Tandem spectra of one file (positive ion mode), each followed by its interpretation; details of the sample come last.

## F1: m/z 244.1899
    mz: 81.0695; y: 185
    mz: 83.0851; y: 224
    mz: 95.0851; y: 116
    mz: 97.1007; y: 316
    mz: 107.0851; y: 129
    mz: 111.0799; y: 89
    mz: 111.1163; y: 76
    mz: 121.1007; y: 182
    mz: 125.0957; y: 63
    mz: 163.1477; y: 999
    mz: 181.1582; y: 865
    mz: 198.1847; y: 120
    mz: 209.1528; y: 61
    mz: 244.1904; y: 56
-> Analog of Brassylic acid (O=C(O)CCCCCCCCCCCC(=O)O); mass difference -0.9840, +HN -O. Ion C13H26NO3+, neutral C13H25NO3. Probably O replaced by NH (such as acid to amide); the site is not known. The link is tentative. Retention time: 10.8 min.
Peak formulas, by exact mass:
- 244.1904 C13H26NO3+ (precursor)
- 209.1528 C13H21O2+
- 198.1847 C12H24NO+
- 181.1582 C12H21O+
- 163.1477 C12H19+
- 125.0957 C8H13O+
- 121.1007 C9H13+
- 111.0799 C7H11O+
- 107.0851 C8H11+
- 97.1007 C7H13+
- 95.0851 C7H11+
- 83.0851 C6H11+
- 81.0695 C6H9+

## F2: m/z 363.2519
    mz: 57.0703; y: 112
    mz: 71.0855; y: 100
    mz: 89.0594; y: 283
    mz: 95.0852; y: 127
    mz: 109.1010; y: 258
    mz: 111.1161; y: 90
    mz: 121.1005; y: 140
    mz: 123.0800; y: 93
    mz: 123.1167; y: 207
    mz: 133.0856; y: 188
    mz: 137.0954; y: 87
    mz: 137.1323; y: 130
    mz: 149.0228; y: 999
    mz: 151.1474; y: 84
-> Ion C22H35O4+, likely [M+H]+ of C22H34O4; structure open. Likely class: Benzene and substituted derivatives. Retention time: 10.9 min.
Peak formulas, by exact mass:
- 151.1474 C11H19+
- 149.0228 C8H5O3+
- 137.1323 C10H17+
- 137.0954 C9H13O+
- 123.1167 C9H15+
- 123.0800 C8H11O+
- 121.1005 C9H13+
- 111.1161 C8H15+
- 109.1010 C8H13+
- 95.0852 C7H11+
- 71.0855 C5H11+
- 57.0703 C4H9+
Ranked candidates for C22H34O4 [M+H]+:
- Diheptyl phthalate, CCCCCCCOC(=O)c1ccccc1C(=O)OCCCCCCC 12%
- 2-(2,11-dimethyldodecan-4-yloxycarbonyl)benzoic acid, CC(C)CCCCCCC(CC(C)C)OC(=O)c1ccccc1C(=O)O 4%
- bis(3-ethylpentan-3-yl) benzene-1,2-dicarboxylate, CCC(CC)(CC)OC(=O)c1ccccc1C(=O)OC(CC)(CC)CC 4%
- 2-tetradecoxycarbonylbenzoic acid, CCCCCCCCCCCCCCOC(=O)c1ccccc1C(=O)O 3%
- Hexyl octyl phthalate, CCCCCCCCOC(=O)c1ccccc1C(=O)OCCCCCC 3%
- none of these 74%

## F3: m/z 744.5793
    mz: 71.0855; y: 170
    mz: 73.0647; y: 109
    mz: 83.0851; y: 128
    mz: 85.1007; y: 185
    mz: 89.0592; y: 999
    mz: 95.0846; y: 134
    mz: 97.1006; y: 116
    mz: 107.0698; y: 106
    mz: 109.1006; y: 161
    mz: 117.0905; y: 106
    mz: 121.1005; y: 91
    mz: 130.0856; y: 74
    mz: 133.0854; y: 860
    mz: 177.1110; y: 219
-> Ion C38H82NO12+, likely [M+NH4]+ of C38H78O12; structure open. Likely class: Organooxygen compounds. Retention time: 11.1 min.
Peak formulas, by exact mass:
- 177.1110 C8H17O4+
- 133.0854 C6H13O3+
- 121.1005 C9H13+
- 117.0905 C6H13O2+
- 109.1006 C8H13+
- 107.0698 C4H11O3+
- 97.1006 C7H13+
- 95.0846 C7H11+
- 89.0592 C4H9O2+
- 85.1007 C6H13+
- 83.0851 C6H11+
- 73.0647 C4H9O+
- 71.0855 C5H11+
Ranked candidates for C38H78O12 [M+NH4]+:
- CCCCCCCCCCCCCCCCOCCOCCOCCOCCOCCOCCOCCOCCOCCOCCOCCO 44%
- none of these 56%

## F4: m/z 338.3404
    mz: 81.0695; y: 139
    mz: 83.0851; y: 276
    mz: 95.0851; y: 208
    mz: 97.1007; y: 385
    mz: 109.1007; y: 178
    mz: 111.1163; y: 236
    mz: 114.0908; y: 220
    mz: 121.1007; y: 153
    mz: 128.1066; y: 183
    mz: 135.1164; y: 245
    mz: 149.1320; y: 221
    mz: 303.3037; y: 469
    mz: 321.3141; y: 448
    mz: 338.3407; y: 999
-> Lipid FA 22:1 amide (C22H43NO, [M+H]+), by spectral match. Class: fatty acid amide. Retention time: 11.5 min.
Peak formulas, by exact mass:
- 338.3407 C22H44NO+ (precursor)
- 321.3141 C22H41O+
- 303.3037 C22H39+
- 149.1320 C11H17+
- 135.1164 C10H15+
- 128.1066 C7H14NO+
- 121.1007 C9H13+
- 114.0908 C6H12NO+
- 111.1163 C8H15+
- 109.1007 C8H13+
- 97.1007 C7H13+
- 95.0851 C7H11+
- 83.0851 C6H11+
- 81.0695 C6H9+

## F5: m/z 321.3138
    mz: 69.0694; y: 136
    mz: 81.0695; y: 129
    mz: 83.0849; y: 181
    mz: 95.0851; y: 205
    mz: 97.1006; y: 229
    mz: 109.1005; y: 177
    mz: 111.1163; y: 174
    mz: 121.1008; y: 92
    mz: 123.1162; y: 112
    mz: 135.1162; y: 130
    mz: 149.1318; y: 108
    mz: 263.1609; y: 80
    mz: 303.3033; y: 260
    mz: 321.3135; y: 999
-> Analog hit: FA 18:1 | [M+H-H2O]+ | delta +56.0626 | +C4H8. That gives C22H41O+. Likely change: C4H8 more (longer chain). Treat the relationship as a lead only. May be an in-source fragment of F4. Retention time: 11.5 min.
Peak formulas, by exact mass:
- 321.3135 C22H41O+ (precursor)
- 303.3033 C22H39+
- 149.1318 C11H17+
- 135.1162 C10H15+
- 123.1162 C9H15+
- 121.1008 C9H13+
- 111.1163 C8H15+
- 109.1005 C8H13+
- 97.1006 C7H13+
- 95.0851 C7H11+
- 83.0849 C6H11+
- 81.0695 C6H9+
- 69.0694 C5H9+

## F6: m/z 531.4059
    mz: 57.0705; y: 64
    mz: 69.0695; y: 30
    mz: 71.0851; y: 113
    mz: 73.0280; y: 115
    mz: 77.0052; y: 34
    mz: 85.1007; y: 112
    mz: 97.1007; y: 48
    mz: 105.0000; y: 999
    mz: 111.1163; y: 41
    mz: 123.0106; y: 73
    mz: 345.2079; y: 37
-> C30H58O5S, [M+H]+: C(CCCCCCCCCCC)OC(=O)CCSCCC(=O)OCCCCCCC(O)CCCCC or an isomer (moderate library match). Branching and double-bond position are not determined by this spectrum. (Carboxylic acids and derivatives). Retention time: 12.3 min.
Peak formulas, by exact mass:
- 345.2079 C18H33O4S+
- 123.0106 C3H7O3S+
- 111.1163 C8H15+
- 105.0000 C3H5O2S+
- 97.1007 C7H13+
- 85.1007 C6H13+
- 77.0052 C2H5OS+
- 73.0280 C3H5O2+
- 71.0851 C5H11+

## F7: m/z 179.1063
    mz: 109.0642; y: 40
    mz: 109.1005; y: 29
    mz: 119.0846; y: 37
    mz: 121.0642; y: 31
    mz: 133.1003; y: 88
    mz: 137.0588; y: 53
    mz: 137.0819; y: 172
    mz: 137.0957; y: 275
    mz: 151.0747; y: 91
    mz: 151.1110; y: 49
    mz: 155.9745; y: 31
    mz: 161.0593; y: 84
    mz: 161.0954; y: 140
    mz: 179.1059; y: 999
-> Ion formula C11H15O2+; adduct and structure open. Retention time: 15.1 min.
Peak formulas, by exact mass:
- 179.1059 C11H15O2+ (precursor)
- 161.0954 C11H13O+
- 151.1110 C10H15O+
- 151.0747 C9H11O2+
- 137.0957 C9H13O+
- 137.0588 C8H9O2+
- 133.1003 C10H13+
- 121.0642 C8H9O+
- 119.0846 C9H11+
- 109.1005 C8H13+
- 109.0642 C7H9O+

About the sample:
Acquired on: LTQ Orbitrap Elite
Study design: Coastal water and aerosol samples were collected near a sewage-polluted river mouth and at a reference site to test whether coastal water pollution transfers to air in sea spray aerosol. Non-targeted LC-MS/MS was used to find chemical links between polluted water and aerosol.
Sample metadata: run type: standard; material: sea spray aerosol on filter
Data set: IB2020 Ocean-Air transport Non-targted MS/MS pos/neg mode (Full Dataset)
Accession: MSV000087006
